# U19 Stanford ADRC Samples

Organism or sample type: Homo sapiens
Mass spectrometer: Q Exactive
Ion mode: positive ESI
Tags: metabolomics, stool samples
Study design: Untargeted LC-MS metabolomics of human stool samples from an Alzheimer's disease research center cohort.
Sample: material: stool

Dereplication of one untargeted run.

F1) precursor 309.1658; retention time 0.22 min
Large (>20%):
84.0809 [C5H10N+] 106.9507 128.0709 [C6H10NO2+ (loss of C6H15NO5)] 130.0866 [C6H12NO2+ (loss of C6H13NO5)] 225.1236 [C11H17N2O3+ (loss of CH8O4)] 273.1447 [C12H21N2O5+ (loss of 2 H2O)] 291.1553 [C12H23N2O6+ (loss of H2O)] 309.1659 [C12H25N2O7+ precursor]
Small (<20%):
81.0337 [C5H5O+] 82.0653 [C5H8N+] 86.0966 [C5H12N+] 90.9767 110.0603 [C6H8NO+ (loss of C6H17NO6)] 111.0442 [C6H7O2+ (loss of C6H18N2O5)] 147.1131 [C6H15N2O2+ (loss of C6H10O5)] 164.9303 174.9383 196.8782
ID: Tentative: fructosyl-lysine (C12H24N2O7, [M+H]+), C(=O)(O)C(N)CCCCNCC(=O)C(O)C(O)C(O)CO, or a close isomer. (Organic acids and derivatives / Carboxylic acids and derivatives)

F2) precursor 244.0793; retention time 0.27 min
Large (>20%):
244.0794 [C8H15NNaO6+ precursor]
Small (<20%):
70.0654 [C4H8N+ (loss of C4H7NaO6)] 84.0445 [C4H6NO+ (loss of C4H9NaO5)] 84.0809 [C5H10N+ (loss of C3H5NaO6)] 112.0507 116.0708 [C5H10NO2+ (loss of C3H5NaO4)] 124.0371 [C4H7NNaO2+ (loss of C4H8O4)] 129.1025 130.0865 [C6H12NO2+ (loss of C2H3NaO4)] 132.0771 143.0318 [C4H8NaO4+ (loss of C4H7NO2)] 155.0816 203.0531 [C6H12NaO6+ (loss of C2H3N)] 209.0923 226.0688 [C8H13NNaO5+ (loss of H2O)] 226.1187 227.0731 227.1027
ID: C8H15NNaO6+; most likely C8H15NO6 as [M+Na]+. No structure assigned. Class: Organooxygen compounds. (p = 0.94).
Possible structures for C8H15NO6 [M+Na]+ (probability): C=C(O)NC1C(O)OC(CO)C(O)C1O, p=0.08 | N-Acetyl-D-Mannosamine, CC(=O)NC(C=O)C(O)C(O)C(O)CO, p=0.04 | something else, p=0.88

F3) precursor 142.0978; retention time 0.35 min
Large (>20%):
58.0657 [C3H8N+ (loss of C3H4N2O)] 72.0811 [C4H10N+ (loss of C2H2N2O)] 114.1028 [C5H12N3+ (loss of CO)] 142.0978 [C6H12N3O+ precursor]
Small (<20%):
70.0655 [C4H8N+ (loss of C2H4N2O)] 72.9374 84.0809 [C5H10N+ (loss of CH2N2O)] 84.9598 95.0605 [C5H7N2+ (loss of CH5NO)] 96.0683 113.9639 115.0868 [C5H11N2O+ (loss of HCN)] 123.0555
ID: Composition C6H12N3O+; not identified further. (p = 0.95).
Possible structures for C6H11N3O [M+H]+ (probability): 2-imino-1,5,5-trimethylimidazolidin-4-one, CN1C(=N)NC(=O)C1(C)C, p=0.31 | something else, p=0.69

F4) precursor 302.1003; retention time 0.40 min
Large (>20%):
70.0655 [C4H8N+] 72.0811 [C4H10N+] 84.0809 [C5H10N+] 86.0966 [C5H12N+] 100.0757 [C5H10NO+] 114.0664 116.0708 [C5H10NO2+ (loss of C6H11KO4)] 133.0611 140.0346 [C6H6NO3+ (loss of C5H15KO3)] 141.0662 143.1182 159.0767 302.1009 [C11H21KNO6+ precursor]
Small (<20%):
87.0553 102.0551 [C4H8NO2+] 118.0864 [C5H12NO2+ (loss of C6H9KO4)] 187.0717 256.1290
ID: C11H21KNO6+; most likely C11H21NO6 as [M+K]+. No structure assigned. Class: Carboxylic acids and derivatives. This ion alone may not settle the call. (p = 0.91)

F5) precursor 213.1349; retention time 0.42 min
Large (>20%):
213.1348 [C9H17N4O2+ precursor]
Small (<20%):
55.0547 [C4H7+ (loss of C5H10N4O2)] 70.0655 [C4H8N+ (loss of C5H9N3O2)] 72.0811 [C4H10N+ (loss of C5H7N3O2)] 82.0653 [C5H8N+ (loss of C4H9N3O2)] 101.0598 [C5H9O2+ (loss of C4H8N4)] 113.0823 [C4H9N4+ (loss of C5H8O2)] 114.0663 [C4H8N3O+ (loss of C5H9NO)] 116.0708 [C5H10NO2+ (loss of C4H7N3)] 125.0712 [C6H9N2O+ (loss of C3H8N2O)] 150.1028 [C8H12N3+ (loss of CH5NO2)] 153.0660 [C7H9N2O2+ (loss of C2H8N2)] 194.0928 195.0769 195.0959 195.1134 195.1244 [C9H15N4O+ (loss of H2O)] 196.1084 [C9H14N3O2+ (loss of NH3)]
ID: C9H17N4O2+; most likely C9H16N4O2 as [M+H]+. No structure assigned. (p = 0.85)

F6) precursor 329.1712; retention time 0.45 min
Large (>20%):
72.0811 [C4H10N+] 116.0708 [C5H10NO2+] 329.1706 [C15H25N2O6+ precursor]
Small (<20%):
55.0548 [C4H7+] 70.0655 [C4H8N+] 84.0809 [C5H10N+] 101.0599 [C5H9O2+] 111.0554 [C5H7N2O+] 167.0703 [C9H11O3+ (loss of C6H14N2O3)] 169.0974 [C8H13N2O2+ (loss of C7H12O4)] 177.0551 [C10H9O3+ (loss of C5H16N2O3)] 187.1081 [C8H15N2O3+ (loss of C7H10O3)] 209.0817 [C11H13O4+ (loss of C4H12N2O2)] 211.1079 [C10H15N2O3+ (loss of C5H10O3)] 214.1192 215.1029 [C9H15N2O4+ (loss of C6H10O2)] 227.0916 [C11H15O5+ (loss of C4H10N2O)] 231.0980 [C9H15N2O5+ (loss of C6H10O)]
ID: Best ion formula, uncertain: C15H25N2O6+. (p = 0.72)

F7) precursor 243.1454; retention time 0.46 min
Large (>20%):
243.1454 [C10H19N4O3+ precursor]
Small (<20%):
70.0655 [C4H8N+ (loss of C6H11N3O3)] 72.0447 [C3H6NO+ (loss of C7H13N3O2)] 86.0602 [C4H8NO+ (loss of C6H11N3O2)] 87.0442 [C4H7O2+ (loss of C6H12N4O)] 111.0443 [C6H7O2+ (loss of C4H12N4O)] 116.0708 [C5H10NO2+ (loss of C5H9N3O)] 140.0822 [C6H10N3O+ (loss of C4H9NO2)] 146.0927 [C5H12N3O2+ (loss of C5H7NO)] 154.0977 [C7H12N3O+ (loss of C3H7NO2)] 157.1086 [C6H13N4O+ (loss of C4H6O2)] 158.0925 [C6H12N3O2+ (loss of C4H7NO)] 180.0658 182.0928 [C8H12N3O2+ (loss of C2H7NO)] 212.1031 [C9H14N3O3+ (loss of CH5N)] 225.1236 225.1348 [C10H17N4O2+ (loss of H2O)] 226.1187 [C10H16N3O3+ (loss of NH3)]
ID: C10H19N4O3+; most likely C10H18N4O3 as [M+H]+. No structure assigned. (p = 0.84)

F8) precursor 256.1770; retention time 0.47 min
Large (>20%):
197.1290 [C10H17N2O2+ (loss of CH5N3)] 256.1769 [C11H22N5O2+ precursor]
Small (<20%):
70.0654 [C4H8N+ (loss of C7H14N4O2)] 89.0420 98.0602 [C5H8NO+ (loss of C6H14N4O)] 101.0599 [C5H9O2+ (loss of C6H13N5)] 111.0555 [C5H7N2O+ (loss of C6H15N3O)] 124.0760 [C7H10NO+ (loss of C4H12N4O)] 141.0662 [C6H9N2O2+ (loss of C5H13N3)] 155.0817 [C7H11N2O2+ (loss of C4H11N3)] 169.1337 [C9H17N2O+ (loss of C2H5N3O)] 185.0925 198.1324 209.1290 211.1194 [C9H15N4O2+ (loss of C2H7N)] 221.1286 239.1390 239.1505 [C11H19N4O2+ (loss of NH3)]
ID: C11H22N5O2+; most likely C11H21N5O2 as [M+H]+. No structure assigned. Class: Carboxylic acids and derivatives. (p = 0.75).
Possible structures for C11H21N5O2 [M+H]+ (probability): CC(C)C1NC(=O)C(CCCNC(=N)N)NC1=O (in silico), p=0.13 | NC(N)=NCCCCNC(=O)C1CCCN1C=O, p=0.08 | something else, p=0.79
